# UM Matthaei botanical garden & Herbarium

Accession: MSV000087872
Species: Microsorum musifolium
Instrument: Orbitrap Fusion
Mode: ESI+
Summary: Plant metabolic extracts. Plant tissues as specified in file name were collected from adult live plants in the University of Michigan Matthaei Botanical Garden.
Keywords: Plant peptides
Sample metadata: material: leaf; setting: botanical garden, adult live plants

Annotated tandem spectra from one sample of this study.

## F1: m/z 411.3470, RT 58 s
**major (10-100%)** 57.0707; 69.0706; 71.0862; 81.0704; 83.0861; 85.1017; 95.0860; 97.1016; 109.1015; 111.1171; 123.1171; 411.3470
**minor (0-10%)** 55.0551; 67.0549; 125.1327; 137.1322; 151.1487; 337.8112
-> C25H47O4+; most likely C25H48O5 as [M+H-H2O]+. No structure assigned. Estimated probability 0.93.
Peak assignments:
- 55.0551 = C4H7+
- 57.0707 = C4H9+
- 67.0549 = C5H7+
- 69.0706 = C5H9+
- 71.0862 = C5H11+
- 81.0704 = C6H9+
- 83.0861 = C6H11+
- 85.1017 = C6H13+
- 95.0860 = C7H11+
- 97.1016 = C7H13+
- 109.1015 = C8H13+
- 111.1171 = C8H15+
- 123.1171 = C9H15+
- 125.1327 = C9H17+
- 137.1322 = C10H17+
- 151.1487 = C11H19+
- 411.3470 = precursor

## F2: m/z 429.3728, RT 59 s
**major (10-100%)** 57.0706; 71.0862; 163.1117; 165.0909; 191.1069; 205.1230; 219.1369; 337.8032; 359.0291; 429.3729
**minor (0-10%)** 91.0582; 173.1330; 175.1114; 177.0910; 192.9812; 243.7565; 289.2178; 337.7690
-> Composition C29H49O2+; not identified further. Estimated probability 0.93.
Peak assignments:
- 57.0706 = C4H9+
- 71.0862 = C5H11+
- 163.1117 = C11H15O+
- 165.0909 = C10H13O2+
- 173.1330 = C13H17+
- 175.1114 = C12H15O+
- 177.0910 = C11H13O2+
- 191.1069 = C12H15O2+
- 205.1230 = C13H17O2+
- 429.3729 = precursor

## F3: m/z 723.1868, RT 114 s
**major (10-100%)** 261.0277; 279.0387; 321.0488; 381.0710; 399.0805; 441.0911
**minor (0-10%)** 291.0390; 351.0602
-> Ion C23H39N4O20S+; neutral C23H38N4O20S, RDBE 7; structure open.
Peak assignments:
- 261.0277 = C6H13O9S+

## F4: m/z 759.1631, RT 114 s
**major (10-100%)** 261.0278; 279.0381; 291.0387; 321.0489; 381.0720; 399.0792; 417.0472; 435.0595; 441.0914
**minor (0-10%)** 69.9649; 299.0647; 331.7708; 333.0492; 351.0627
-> No annotation.

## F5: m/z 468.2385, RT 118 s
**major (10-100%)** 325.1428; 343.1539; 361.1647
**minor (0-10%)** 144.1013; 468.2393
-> Unassigned.

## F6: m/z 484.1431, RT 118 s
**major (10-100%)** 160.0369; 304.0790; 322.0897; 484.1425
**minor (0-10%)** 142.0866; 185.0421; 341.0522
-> C19H27NNaO12+; most likely C19H27NO12 as [M+Na]+. No structure assigned. Estimated probability 0.98.
Chance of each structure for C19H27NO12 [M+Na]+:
- Nc1ccc(C(=O)OCC2(OC3OC(CO)C(O)C(O)C3O)OC(CO)C(O)C2O)cc1 10%
- Nc1ccc(C(=O)OCC2OC(OC3(CO)OC(CO)C(O)C3O)C(O)C(O)C2O)cc1 8%
- none of these 82%
Peak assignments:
- 142.0866 = C7H12NO2+
- 160.0369 = C7H7NNaO2+
- 185.0421 = C6H10NaO5+
- 304.0790 = C13H15NNaO6+
- 322.0897 = C13H17NNaO7+
- 484.1425 = precursor

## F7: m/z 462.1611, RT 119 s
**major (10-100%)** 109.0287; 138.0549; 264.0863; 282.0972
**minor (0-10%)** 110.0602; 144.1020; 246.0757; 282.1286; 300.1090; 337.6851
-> Composition C19H28NO12+; not identified further. Estimated probability 0.99.
Peak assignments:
- 109.0287 = C6H5O2+
- 110.0602 = C6H8NO+
- 138.0549 = C7H8NO2+
- 144.1020 = C7H14NO2+
- 246.0757 = C13H12NO4+
- 264.0863 = C13H14NO5+
- 282.0972 = C13H16NO6+
- 300.1090 = C13H18NO7+

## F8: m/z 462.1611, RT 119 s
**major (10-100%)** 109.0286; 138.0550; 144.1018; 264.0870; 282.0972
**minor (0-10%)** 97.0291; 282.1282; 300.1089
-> Composition C19H28NO12+; not identified further. Estimated probability 0.98.
Peak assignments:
- 97.0291 = C5H5O2+
- 109.0286 = C6H5O2+
- 138.0550 = C7H8NO2+
- 144.1018 = C7H14NO2+
- 264.0870 = C13H14NO5+
- 282.0972 = C13H16NO6+
- 300.1089 = C13H18NO7+

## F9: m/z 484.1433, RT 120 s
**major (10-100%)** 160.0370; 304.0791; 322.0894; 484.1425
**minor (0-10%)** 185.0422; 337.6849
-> C19H27NNaO12+; most likely C19H27NO12 as [M+Na]+. No structure assigned. Estimated probability 0.98.
Chance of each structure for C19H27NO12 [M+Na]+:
- Nc1ccc(C(=O)OCC2(OC3OC(CO)C(O)C(O)C3O)OC(CO)C(O)C2O)cc1 10%
- Nc1ccc(C(=O)OCC2OC(OC3(CO)OC(CO)C(O)C3O)C(O)C(O)C2O)cc1 8%
- none of these 82%
Peak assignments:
- 160.0370 = C7H7NNaO2+
- 185.0422 = C6H10NaO5+
- 304.0791 = C13H15NNaO6+
- 322.0894 = C13H17NNaO7+
- 484.1425 = precursor

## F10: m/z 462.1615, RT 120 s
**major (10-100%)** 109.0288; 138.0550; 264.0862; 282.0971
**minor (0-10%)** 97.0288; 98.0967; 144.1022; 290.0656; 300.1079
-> Composition C19H28NO12+; not identified further. Estimated probability 0.99.
Peak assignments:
- 97.0288 = C5H5O2+
- 98.0967 = C6H12N+
- 109.0288 = C6H5O2+
- 138.0550 = C7H8NO2+
- 144.1022 = C7H14NO2+
- 264.0862 = C13H14NO5+
- 282.0971 = C13H16NO6+
- 300.1079 = C13H18NO7+

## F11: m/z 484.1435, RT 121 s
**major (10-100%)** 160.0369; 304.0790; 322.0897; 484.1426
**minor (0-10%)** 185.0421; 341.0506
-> C19H27NNaO12+; most likely C19H27NO12 as [M+Na]+. No structure assigned. Estimated probability 0.98.
Chance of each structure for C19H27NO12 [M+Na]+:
- Nc1ccc(C(=O)OCC2(OC3OC(CO)C(O)C(O)C3O)OC(CO)C(O)C2O)cc1 10%
- Nc1ccc(C(=O)OCC2OC(OC3(CO)OC(CO)C(O)C3O)C(O)C(O)C2O)cc1 8%
- none of these 82%
Peak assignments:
- 160.0369 = C7H7NNaO2+
- 185.0421 = C6H10NaO5+
- 304.0790 = C13H15NNaO6+
- 322.0897 = C13H17NNaO7+
- 341.0506 = C14H13O10+
- 484.1426 = precursor

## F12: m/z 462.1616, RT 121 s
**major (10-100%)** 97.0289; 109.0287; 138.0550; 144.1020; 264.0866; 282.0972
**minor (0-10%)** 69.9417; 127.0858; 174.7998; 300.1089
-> Composition C19H28NO12+; not identified further. Estimated probability 0.99.
Peak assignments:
- 97.0289 = C5H5O2+
- 109.0287 = C6H5O2+
- 138.0550 = C7H8NO2+
- 144.1020 = C7H14NO2+
- 264.0866 = C13H14NO5+
- 282.0972 = C13H16NO6+
- 300.1089 = C13H18NO7+

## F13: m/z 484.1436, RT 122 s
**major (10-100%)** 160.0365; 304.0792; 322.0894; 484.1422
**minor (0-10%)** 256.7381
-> C19H27NNaO12+; most likely C19H27NO12 as [M+Na]+. No structure assigned. Estimated probability 0.98.
Chance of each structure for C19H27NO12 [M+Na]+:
- Nc1ccc(C(=O)OCC2(OC3OC(CO)C(O)C(O)C3O)OC(CO)C(O)C2O)cc1 10%
- Nc1ccc(C(=O)OCC2OC(OC3(CO)OC(CO)C(O)C3O)C(O)C(O)C2O)cc1 8%
- none of these 82%
Peak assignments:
- 160.0365 = C7H7NNaO2+
- 304.0792 = C13H15NNaO6+
- 322.0894 = C13H17NNaO7+
- 484.1422 = precursor

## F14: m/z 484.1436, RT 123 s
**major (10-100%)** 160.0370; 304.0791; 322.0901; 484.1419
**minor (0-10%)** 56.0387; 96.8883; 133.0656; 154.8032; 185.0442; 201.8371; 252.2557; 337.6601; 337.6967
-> C19H27NNaO12+; most likely C19H27NO12 as [M+Na]+. No structure assigned. Likely class: Benzene and substituted derivatives. Estimated probability 0.95.
Chance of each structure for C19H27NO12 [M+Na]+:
- Nc1ccc(C(=O)OCC2(OC3OC(CO)C(O)C(O)C3O)OC(CO)C(O)C2O)cc1 10%
- Nc1ccc(C(=O)OCC2OC(OC3(CO)OC(CO)C(O)C3O)C(O)C(O)C2O)cc1 8%
- none of these 82%
Peak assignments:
- 133.0656 = C9H9O+
- 160.0370 = C7H7NNaO2+
- 185.0442 = C8H9O5+
- 304.0791 = C13H15NNaO6+
- 322.0901 = C13H17NNaO7+
- 484.1419 = precursor

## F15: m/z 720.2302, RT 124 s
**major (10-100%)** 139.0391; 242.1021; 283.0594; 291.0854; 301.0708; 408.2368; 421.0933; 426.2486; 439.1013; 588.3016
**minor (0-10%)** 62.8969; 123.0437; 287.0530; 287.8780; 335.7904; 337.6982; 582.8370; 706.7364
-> No annotation.

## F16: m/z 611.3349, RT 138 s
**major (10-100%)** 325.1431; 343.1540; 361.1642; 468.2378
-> No annotation.

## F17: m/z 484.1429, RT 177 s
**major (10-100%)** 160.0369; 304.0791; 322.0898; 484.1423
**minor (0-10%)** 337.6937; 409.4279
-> C19H27NNaO12+; most likely C19H27NO12 as [M+Na]+. No structure assigned. Estimated probability 0.98.
Chance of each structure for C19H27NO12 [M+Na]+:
- Nc1ccc(C(=O)OCC2(OC3OC(CO)C(O)C(O)C3O)OC(CO)C(O)C2O)cc1 10%
- Nc1ccc(C(=O)OCC2OC(OC3(CO)OC(CO)C(O)C3O)C(O)C(O)C2O)cc1 8%
- none of these 82%
Peak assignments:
- 160.0369 = C7H7NNaO2+
- 304.0791 = C13H15NNaO6+
- 322.0898 = C13H17NNaO7+
- 484.1423 = precursor

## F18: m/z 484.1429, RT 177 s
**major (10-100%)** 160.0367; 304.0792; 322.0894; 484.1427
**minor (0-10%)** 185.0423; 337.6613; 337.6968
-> C19H27NNaO12+; most likely C19H27NO12 as [M+Na]+. No structure assigned. Likely class: Benzene and substituted derivatives. Estimated probability 0.98.
Chance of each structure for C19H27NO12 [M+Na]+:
- Nc1ccc(C(=O)OCC2(OC3OC(CO)C(O)C(O)C3O)OC(CO)C(O)C2O)cc1 10%
- Nc1ccc(C(=O)OCC2OC(OC3(CO)OC(CO)C(O)C3O)C(O)C(O)C2O)cc1 8%
- none of these 82%
Peak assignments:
- 160.0367 = C7H7NNaO2+
- 185.0423 = C6H10NaO5+
- 304.0792 = C13H15NNaO6+
- 322.0894 = C13H17NNaO7+
- 484.1427 = precursor

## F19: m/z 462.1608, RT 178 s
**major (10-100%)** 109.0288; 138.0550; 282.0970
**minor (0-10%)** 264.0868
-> Composition C19H28NO12+; not identified further. Estimated probability 0.99.
Peak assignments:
- 109.0288 = C6H5O2+
- 138.0550 = C7H8NO2+
- 264.0868 = C13H14NO5+
- 282.0970 = C13H16NO6+

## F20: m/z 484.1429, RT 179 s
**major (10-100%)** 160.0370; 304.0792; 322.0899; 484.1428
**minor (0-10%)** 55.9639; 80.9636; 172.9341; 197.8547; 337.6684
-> C19H27NNaO12+; most likely C19H27NO12 as [M+Na]+. No structure assigned. Likely class: Benzene and substituted derivatives. Estimated probability 0.97.
Chance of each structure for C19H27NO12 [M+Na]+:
- Nc1ccc(C(=O)OCC2(OC3OC(CO)C(O)C(O)C3O)OC(CO)C(O)C2O)cc1 10%
- Nc1ccc(C(=O)OCC2OC(OC3(CO)OC(CO)C(O)C3O)C(O)C(O)C2O)cc1 8%
- none of these 82%
Peak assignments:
- 160.0370 = C7H7NNaO2+
- 304.0792 = C13H15NNaO6+
- 322.0899 = C13H17NNaO7+
- 484.1428 = precursor

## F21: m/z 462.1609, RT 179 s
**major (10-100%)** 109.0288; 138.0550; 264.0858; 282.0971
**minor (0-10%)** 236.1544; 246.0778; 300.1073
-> Composition C19H28NO12+; not identified further. Estimated probability 0.99.
Peak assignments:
- 109.0288 = C6H5O2+
- 138.0550 = C7H8NO2+
- 264.0858 = C13H14NO5+
- 282.0971 = C13H16NO6+
- 300.1073 = C13H18NO7+

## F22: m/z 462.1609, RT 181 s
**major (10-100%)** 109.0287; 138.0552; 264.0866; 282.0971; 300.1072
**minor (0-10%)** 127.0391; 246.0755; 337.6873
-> Composition C19H28NO12+; not identified further. Estimated probability 0.98.
Peak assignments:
- 109.0287 = C6H5O2+
- 127.0391 = C6H7O3+
- 138.0552 = C7H8NO2+
- 246.0755 = C13H12NO4+
- 264.0866 = C13H14NO5+
- 282.0971 = C13H16NO6+
- 300.1072 = C13H18NO7+

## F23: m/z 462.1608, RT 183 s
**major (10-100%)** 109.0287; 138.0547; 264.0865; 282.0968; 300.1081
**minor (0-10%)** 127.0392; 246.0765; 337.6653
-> Composition C19H28NO12+; not identified further. Estimated probability 0.98.
Peak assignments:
- 109.0287 = C6H5O2+
- 127.0392 = C6H7O3+
- 138.0547 = C7H8NO2+
- 246.0765 = C13H12NO4+
- 264.0865 = C13H14NO5+
- 282.0968 = C13H16NO6+
- 300.1081 = C13H18NO7+

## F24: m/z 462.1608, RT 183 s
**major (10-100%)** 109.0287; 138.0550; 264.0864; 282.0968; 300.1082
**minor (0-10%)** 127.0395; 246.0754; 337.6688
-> Composition C19H28NO12+; not identified further. Estimated probability 0.98.
Peak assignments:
- 109.0287 = C6H5O2+
- 127.0395 = C6H7O3+
- 138.0550 = C7H8NO2+
- 246.0754 = C13H12NO4+
- 264.0864 = C13H14NO5+
- 282.0968 = C13H16NO6+
- 300.1082 = C13H18NO7+

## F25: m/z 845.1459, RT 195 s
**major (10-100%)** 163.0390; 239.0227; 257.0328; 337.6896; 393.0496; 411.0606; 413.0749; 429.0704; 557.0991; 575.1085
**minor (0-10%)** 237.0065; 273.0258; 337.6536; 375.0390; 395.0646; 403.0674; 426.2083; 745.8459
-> Unassigned.

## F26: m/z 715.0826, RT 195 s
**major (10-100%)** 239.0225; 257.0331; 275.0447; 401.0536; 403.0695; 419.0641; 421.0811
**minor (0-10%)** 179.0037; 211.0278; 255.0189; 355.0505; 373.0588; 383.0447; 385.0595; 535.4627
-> Unassigned.

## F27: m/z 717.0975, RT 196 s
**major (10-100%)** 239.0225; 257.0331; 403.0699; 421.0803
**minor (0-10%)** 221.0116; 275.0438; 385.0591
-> Unassigned.

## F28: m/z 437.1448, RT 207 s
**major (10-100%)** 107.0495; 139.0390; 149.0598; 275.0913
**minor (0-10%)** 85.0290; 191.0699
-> OCC1OC(Oc2cc(O)c3c(c2)OC(c2ccc(O)cc2)C(O)C3)C(O)C(O)C1O or a close isomer (C21H24O10, [M+H]+). Estimated probability 0.94.
Chance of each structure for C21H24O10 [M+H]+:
- OCC1OC(Oc2cc(O)c3c(c2)OC(c2ccc(O)cc2)C(O)C3)C(O)C(O)C1O 39%
- epiafzelechin 3-o-beta-d-allopyranoside, OCC1OC(OC2Cc3c(O)cc(O)cc3OC2c2ccc(O)cc2)C(O)C(O)C1O 7%
- OCC1OC(Oc2cc(O)cc3c2CC(O)C(c2ccc(O)cc2)O3)C(O)C(O)C1O 4%
- OCC1OC(Oc2ccc(C3Oc4cc(O)cc(O)c4CC3O)cc2)C(O)C(O)C1O 4%
- none of these 46%
Peak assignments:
- 85.0290 = C4H5O2+
- 107.0495 = C7H7O+
- 139.0390 = C7H7O3+
- 149.0598 = C9H9O2+
- 191.0699 = C11H11O3+
- 275.0913 = C15H15O5+

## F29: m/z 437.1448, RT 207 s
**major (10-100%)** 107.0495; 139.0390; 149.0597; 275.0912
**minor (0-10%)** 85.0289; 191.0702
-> Composition C21H25O10+; not identified further. Estimated probability 1.00.
Peak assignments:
- 85.0289 = C4H5O2+
- 107.0495 = C7H7O+
- 139.0390 = C7H7O3+
- 149.0597 = C9H9O2+
- 191.0702 = C11H11O3+
- 275.0912 = C15H15O5+
